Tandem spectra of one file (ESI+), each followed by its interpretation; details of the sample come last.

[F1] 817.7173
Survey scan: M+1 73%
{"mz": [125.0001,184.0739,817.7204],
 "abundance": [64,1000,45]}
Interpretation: Main product ions: 184.0739 C5H15NO4P+, 125.0001 C2H6O4P+. C47H98N2O6P+; most likely C47H97N2O6P as [M+H]+. No structure assigned. Class: Sphingolipids. Confidence 0.91. Eluted at 9.9 min. Collision energy 35.

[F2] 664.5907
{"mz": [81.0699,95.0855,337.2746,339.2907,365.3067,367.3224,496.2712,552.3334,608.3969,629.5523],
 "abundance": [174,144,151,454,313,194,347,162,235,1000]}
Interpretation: C41H78NO5+; most likely C41H74O5 as [M+NH4]+. No structure assigned. Confidence 0.95. Eluted at 9.2 min. Collision energy 35.

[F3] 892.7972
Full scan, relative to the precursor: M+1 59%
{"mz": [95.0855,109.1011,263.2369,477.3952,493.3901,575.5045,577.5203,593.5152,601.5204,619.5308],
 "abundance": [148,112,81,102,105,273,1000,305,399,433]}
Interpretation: Fragments: 619.5308 C39H71O5+, 577.5203 C37H69O4+. Ion formula C55H106NO7+; adduct and structure open. Class: Glycerolipids. Confidence 0.97. Eluted at 11.5 min. Collision energy 35.

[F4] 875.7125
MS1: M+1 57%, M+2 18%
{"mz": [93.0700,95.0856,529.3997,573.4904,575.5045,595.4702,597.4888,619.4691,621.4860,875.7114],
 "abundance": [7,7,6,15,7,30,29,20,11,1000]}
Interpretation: Main product ions: 619.4691 C39H64NaO4+, 597.4888 C39H65O4+. C55H96NaO6+; most likely C55H96O6 as [M+Na]+. No structure assigned. Confidence 0.94. Eluted at 11.7 min. Collision energy 35.

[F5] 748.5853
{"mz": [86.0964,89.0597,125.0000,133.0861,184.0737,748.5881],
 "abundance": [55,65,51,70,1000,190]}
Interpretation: Assigned ions: 184.0737 C5H15NO4P+, 86.0964 C5H12N+. C41H83NO8P+; most likely C41H82NO8P as [M+H]+. No structure assigned. Confidence 0.96. Eluted at 7.7 min. Collision energy 35.

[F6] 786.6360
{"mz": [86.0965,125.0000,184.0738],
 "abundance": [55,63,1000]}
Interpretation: Peaks explained: 184.0738 C5H15NO4P+, 125.0000 C2H6O4P+, 86.0965 C5H12N+. C45H89NO7P+; most likely C45H88NO7P as [M+H]+. No structure assigned. Class: Glycerophospholipids. Confidence 0.91. Eluted at 8.9 min. Collision energy 35.

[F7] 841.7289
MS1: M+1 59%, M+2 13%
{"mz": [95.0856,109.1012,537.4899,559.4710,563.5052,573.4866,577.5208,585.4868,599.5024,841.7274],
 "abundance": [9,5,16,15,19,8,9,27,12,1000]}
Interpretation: Peaks explained: 585.4868 C36H66NaO4+, 563.5052 C36H67O4+, 537.4899 C34H65O4+. C52H98NaO6+; most likely C52H98O6 as [M+Na]+. No structure assigned. Confidence 0.91. Eluted at 12.7 min. Collision energy 35.

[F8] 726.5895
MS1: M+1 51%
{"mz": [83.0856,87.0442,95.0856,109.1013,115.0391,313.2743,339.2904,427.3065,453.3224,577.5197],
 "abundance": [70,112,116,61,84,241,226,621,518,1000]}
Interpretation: Assigned ions: 577.5197 C37H69O4+, 453.3224 C26H45O6+, 427.3065 C24H43O6+, 339.2904 C21H39O3+, 313.2743 C19H37O3+, 95.0856 C7H11+. Ion formula C42H80NO8+; adduct and structure open. Confidence 0.93. Eluted at 8.8 min. Collision energy 35.

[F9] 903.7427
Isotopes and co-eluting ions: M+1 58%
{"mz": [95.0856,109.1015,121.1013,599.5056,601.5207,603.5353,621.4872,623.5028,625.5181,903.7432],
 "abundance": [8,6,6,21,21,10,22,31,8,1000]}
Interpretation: Main product ions: 601.5207 C39H69O4+, 599.5056 C39H67O4+, 109.1015 C8H13+, 95.0856 C7H11+. C57H100NaO6+; most likely C57H100O6 as [M+Na]+. No structure assigned. Confidence 0.95. Eluted at 12.2 min. Collision energy 35.

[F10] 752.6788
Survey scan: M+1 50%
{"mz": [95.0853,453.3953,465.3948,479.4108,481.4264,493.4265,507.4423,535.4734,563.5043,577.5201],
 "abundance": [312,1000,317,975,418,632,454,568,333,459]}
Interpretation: Assigned ions: 535.4734 C34H63O4+, 493.4265 C31H57O4+, 479.4108 C30H55O4+, 453.3953 C28H53O4+. Level 3: TG 43:1 | C46H86O6 | [M+NH4]+. Only the total of carbons and double bonds is known. Eluted at 11.2 min. Collision energy 35.

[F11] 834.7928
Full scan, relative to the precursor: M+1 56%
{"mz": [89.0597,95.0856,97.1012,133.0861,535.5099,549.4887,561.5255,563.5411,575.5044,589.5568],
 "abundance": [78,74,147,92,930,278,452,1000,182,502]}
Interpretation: Best ion formula, uncertain: C53H104NO5+. Eluted at 13.2 min. Collision energy 35.

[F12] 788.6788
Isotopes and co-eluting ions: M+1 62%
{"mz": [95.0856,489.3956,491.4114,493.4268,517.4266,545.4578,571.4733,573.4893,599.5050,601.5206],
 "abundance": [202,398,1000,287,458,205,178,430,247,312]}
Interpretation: Assigned ions: 517.4266 C33H57O4+, 491.4114 C31H55O4+. Lipid: TG 46:4 (C49H86O6, [M+NH4]+). Sum composition; the individual chains are not resolved. Eluted at 10.6 min. Collision energy 35.

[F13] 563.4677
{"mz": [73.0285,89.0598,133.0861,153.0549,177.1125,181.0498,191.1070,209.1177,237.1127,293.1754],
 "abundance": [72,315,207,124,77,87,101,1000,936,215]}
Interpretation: Fragment formulas: 293.1754 C17H25O4+, 237.1127 C13H17O4+, 209.1177 C12H17O3+, 153.0549 C8H9O3+. C35H63O5+; most likely C35H62O5 as [M+H]+. No structure assigned. Confidence 0.94. Eluted at 7.6 min. Collision energy 35.

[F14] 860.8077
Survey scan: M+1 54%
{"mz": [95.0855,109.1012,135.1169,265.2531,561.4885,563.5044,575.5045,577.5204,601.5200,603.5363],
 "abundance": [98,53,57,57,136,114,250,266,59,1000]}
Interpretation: Main product ions: 603.5363 C39H71O4+, 577.5204 C37H69O4+, 575.5045 C37H67O4+, 561.4885 C36H65O4+. C55H106NO5+; most likely C55H102O5 as [M+NH4]+. No structure assigned. Class: Glycerolipids. Confidence 0.95. Eluted at 13.5 min. Collision energy 35.

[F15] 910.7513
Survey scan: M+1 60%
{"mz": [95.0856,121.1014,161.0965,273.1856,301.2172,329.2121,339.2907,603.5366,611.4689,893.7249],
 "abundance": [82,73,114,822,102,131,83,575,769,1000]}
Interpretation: Ion formula C55H101NNaO7+; adduct and structure open. Another ion of the same compound would help confirm this. Confidence 0.96. Eluted at 11.5 min. Collision energy 35.

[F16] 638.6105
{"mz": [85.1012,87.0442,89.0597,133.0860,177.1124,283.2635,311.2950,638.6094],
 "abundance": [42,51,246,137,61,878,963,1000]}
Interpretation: Ion formula C40H80NO4+; adduct and structure open. Confidence 0.95. Eluted at 7.7 min. Collision energy 35.

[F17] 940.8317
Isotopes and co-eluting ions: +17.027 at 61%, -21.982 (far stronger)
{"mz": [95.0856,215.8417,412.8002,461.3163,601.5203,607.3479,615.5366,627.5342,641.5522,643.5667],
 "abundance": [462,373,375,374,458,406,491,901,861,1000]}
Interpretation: Fragment formulas: 643.5667 C42H75O4+, 641.5522 C42H73O4+, 627.5342 C41H71O4+. C60H110NO6+; most likely C60H106O6 as [M+NH4]+. No structure assigned. Confidence 0.97. Eluted at 12.7 min. Collision energy 35.

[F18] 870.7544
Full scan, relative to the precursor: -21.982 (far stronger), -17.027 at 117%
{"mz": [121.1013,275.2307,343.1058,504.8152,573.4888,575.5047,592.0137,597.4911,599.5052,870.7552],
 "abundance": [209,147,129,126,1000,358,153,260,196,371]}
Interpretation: Peaks explained: 599.5052 C39H67O4+, 575.5047 C37H67O4+, 573.4888 C37H65O4+. Best ion formula, uncertain: C55H100NO6+. Eluted at 13.3 min. Collision energy 35.

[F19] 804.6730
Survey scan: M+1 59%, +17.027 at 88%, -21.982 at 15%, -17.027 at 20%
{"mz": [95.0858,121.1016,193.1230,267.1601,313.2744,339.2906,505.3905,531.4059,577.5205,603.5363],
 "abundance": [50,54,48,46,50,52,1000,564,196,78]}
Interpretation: Assigned ions: 603.5363 C39H71O4+, 577.5205 C37H69O4+, 531.4059 C33H55O5+, 505.3905 C31H53O5+. C49H90NO7+; most likely C49H86O7 as [M+NH4]+. No structure assigned. Confidence 0.91. Eluted at 9.5 min. Collision energy 35.

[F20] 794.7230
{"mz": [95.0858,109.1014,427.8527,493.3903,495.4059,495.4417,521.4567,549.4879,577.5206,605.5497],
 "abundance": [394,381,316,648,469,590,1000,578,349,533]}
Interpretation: Lipid: TG 46:1 (C49H92O6, [M+NH4]+). Eluted at 12.7 min. Collision energy 35.

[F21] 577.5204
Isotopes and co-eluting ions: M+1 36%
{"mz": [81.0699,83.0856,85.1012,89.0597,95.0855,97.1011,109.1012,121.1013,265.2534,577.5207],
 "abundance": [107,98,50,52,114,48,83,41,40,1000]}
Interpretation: Fragments: 95.0855 C7H11+, 83.0856 C6H11+, 81.0699 C6H9+. Ion formula C37H69O4+; adduct and structure open. Confidence 1.00. Eluted at 9.1 min. Collision energy 35.

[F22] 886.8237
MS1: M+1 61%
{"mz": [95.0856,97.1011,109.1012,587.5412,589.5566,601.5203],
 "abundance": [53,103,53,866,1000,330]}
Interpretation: Fragments: 601.5203 C39H69O4+, 589.5566 C39H73O3+, 587.5412 C39H71O3+, 109.1012 C8H13+, 97.1011 C7H13+, 95.0856 C7H11+. Best ion formula, uncertain: C57H108NO5+. Eluted at 13.2 min. Collision energy 35.

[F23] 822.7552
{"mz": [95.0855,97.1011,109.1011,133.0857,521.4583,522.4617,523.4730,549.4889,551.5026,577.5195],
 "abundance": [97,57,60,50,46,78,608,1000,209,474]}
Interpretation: Main product ions: 549.4889 C35H65O4+, 523.4730 C33H63O4+. C51H100NO6+; most likely C51H96O6 as [M+NH4]+. No structure assigned. Class: Glycerolipids. Confidence 0.96. Eluted at 13.2 min. Collision energy 35.

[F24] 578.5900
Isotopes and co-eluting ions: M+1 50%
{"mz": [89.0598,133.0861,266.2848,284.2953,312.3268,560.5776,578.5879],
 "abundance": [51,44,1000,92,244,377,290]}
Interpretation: Assigned ions: 560.5776 C38H74NO+, 312.3268 C20H42NO+, 266.2848 C18H36N+. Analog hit: Cer 38:0;O2 | [M+H]+ | delta -18.0106 | -H2O. 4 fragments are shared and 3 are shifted. Ion formula C38H76NO2+. Treat the relationship as a lead only. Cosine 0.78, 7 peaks. Eluted at 9.3 min. Collision energy 35.

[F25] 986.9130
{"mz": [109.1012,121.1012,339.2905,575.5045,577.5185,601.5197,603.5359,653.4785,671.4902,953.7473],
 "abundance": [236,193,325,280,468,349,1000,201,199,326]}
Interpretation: Fragment formulas: 603.5359 C39H71O4+, 601.5197 C39H69O4+, 577.5185 C37H69O4+, 575.5045 C37H67O4+, 339.2905 C21H39O3+, 109.1012 C8H13+. C63H120NO6+; most likely C63H116O6 as [M+NH4]+. No structure assigned. Confidence 0.98. Eluted at 13.8 min. Collision energy 35.

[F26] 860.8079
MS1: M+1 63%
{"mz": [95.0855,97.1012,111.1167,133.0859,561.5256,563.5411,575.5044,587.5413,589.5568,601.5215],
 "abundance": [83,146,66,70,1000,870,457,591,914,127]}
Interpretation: Fragments: 589.5568 C39H73O3+, 563.5411 C37H71O3+, 561.5256 C37H69O3+. Best ion formula, uncertain: C55H106NO5+. Eluted at 13.2 min. Collision energy 35.

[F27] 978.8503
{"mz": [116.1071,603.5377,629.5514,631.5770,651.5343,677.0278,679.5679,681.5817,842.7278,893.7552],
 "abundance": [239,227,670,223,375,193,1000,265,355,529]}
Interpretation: Assigned ions: 681.5817 C45H77O4+, 679.5679 C45H75O4+, 651.5343 C43H71O4+, 629.5514 C41H73O4+. Ion formula C63H112NO6+; adduct and structure open. Confidence 1.00. Eluted at 12.7 min. Collision energy 35.

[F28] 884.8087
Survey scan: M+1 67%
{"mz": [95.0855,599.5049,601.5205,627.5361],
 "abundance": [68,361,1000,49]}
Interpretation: Fragments: 601.5205 C39H69O4+, 599.5049 C39H67O4+, 95.0855 C7H11+. C57H106NO5+; most likely C57H102O5 as [M+NH4]+. No structure assigned. Confidence 0.93. Eluted at 13.1 min. Collision energy 35.

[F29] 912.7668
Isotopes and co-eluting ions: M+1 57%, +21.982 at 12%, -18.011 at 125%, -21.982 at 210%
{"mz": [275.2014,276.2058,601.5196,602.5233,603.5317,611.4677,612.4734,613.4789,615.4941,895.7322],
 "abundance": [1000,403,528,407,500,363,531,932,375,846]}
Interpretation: Ion formula C55H103NNaO7+; adduct and structure open. Another ion of the same compound would help confirm this. Confidence 0.94. Eluted at 11.3 min. Collision energy 35.

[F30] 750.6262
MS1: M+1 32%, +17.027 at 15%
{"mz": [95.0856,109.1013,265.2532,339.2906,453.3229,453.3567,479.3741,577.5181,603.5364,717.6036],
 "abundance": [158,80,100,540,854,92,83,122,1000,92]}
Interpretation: Ion formula C45H84NO7+; adduct and structure open. Confidence 0.92. Eluted at 8.7 min. Collision energy 35.

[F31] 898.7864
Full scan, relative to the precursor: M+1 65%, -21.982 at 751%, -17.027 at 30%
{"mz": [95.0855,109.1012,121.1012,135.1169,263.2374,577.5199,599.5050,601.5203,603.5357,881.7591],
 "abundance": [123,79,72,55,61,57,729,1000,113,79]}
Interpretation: Ion formula C55H105NNaO6+; adduct and structure open. Another ion of the same compound would help confirm this. Confidence 0.98. Eluted at 13.7 min. Collision energy 35.

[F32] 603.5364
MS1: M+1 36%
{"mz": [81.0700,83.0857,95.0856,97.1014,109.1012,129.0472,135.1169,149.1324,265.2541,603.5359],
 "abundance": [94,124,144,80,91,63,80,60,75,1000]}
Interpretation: Fragments: 149.1324 C11H17+, 109.1012 C8H13+, 97.1014 C7H13+, 95.0856 C7H11+, 83.0857 C6H11+, 81.0700 C6H9+. Best ion formula, uncertain: C39H71O4+. Eluted at 12.4 min. Collision energy 35.

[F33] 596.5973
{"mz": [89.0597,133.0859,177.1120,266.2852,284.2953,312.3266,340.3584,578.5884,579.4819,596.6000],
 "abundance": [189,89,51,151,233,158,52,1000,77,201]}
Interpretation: C38H78NO3+; most likely C38H77NO3 as [M+H]+. No structure assigned. Confidence 0.98. Eluted at 9.5 min. Collision energy 35.

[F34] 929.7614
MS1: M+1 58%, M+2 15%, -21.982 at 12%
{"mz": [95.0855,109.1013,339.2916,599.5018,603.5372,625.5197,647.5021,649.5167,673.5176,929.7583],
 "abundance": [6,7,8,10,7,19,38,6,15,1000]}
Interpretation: Fragment formulas: 673.5176 C43H70NaO4+, 603.5372 C39H71O4+, 109.1013 C8H13+. Best ion formula, uncertain: C59H102NaO6+. Eluted at 12.3 min. Collision energy 35.

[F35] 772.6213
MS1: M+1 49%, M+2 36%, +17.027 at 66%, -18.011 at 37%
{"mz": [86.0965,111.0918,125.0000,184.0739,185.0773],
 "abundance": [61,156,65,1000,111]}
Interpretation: Peaks explained: 184.0739 C5H15NO4P+, 125.0000 C2H6O4P+. ether phosphatidylcholine; PC O-36:2; C44H86NO7P; [M+H]+. Eluted at 8.1 min. Collision energy 35.

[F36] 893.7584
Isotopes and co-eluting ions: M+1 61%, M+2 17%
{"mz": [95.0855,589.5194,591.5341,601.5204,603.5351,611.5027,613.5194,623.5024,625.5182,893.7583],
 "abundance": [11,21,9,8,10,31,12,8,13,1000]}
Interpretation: Peaks explained: 623.5024 C39H68NaO4+, 601.5204 C39H69O4+, 95.0855 C7H11+. Best ion formula, uncertain: C56H102NaO6+. Eluted at 12.7 min. Collision energy 35.

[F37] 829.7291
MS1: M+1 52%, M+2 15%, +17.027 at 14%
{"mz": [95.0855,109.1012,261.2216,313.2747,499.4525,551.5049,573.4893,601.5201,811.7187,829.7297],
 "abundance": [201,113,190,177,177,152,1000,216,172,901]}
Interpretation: Peaks explained: 601.5201 C39H69O4+, 573.4893 C37H65O4+. C53H97O6+; most likely C53H96O6 as [M+H]+. No structure assigned. Class: Glycerolipids. Confidence 0.97. Eluted at 10.5 min. Collision energy 35.

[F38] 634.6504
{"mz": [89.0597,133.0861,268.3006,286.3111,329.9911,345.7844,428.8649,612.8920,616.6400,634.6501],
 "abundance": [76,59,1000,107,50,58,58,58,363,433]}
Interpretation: Assigned ions: 616.6400 C42H82NO+, 286.3111 C18H40NO+, 268.3006 C18H38N+. Ion formula C42H84NO2+; adduct and structure open. Confidence 1.00. Eluted at 10.4 min. Collision energy 35.

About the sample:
Source: Homo sapiens
MS platform: Obitrap ID-X Tribrid
Sample: method: reversed-phase C18, positive ESI, lipidomics; material: tibial bone; time: 2-10 days (fresh, pre-placement); decomposition stage: Fresh; clinical group: deceased body donor
Title: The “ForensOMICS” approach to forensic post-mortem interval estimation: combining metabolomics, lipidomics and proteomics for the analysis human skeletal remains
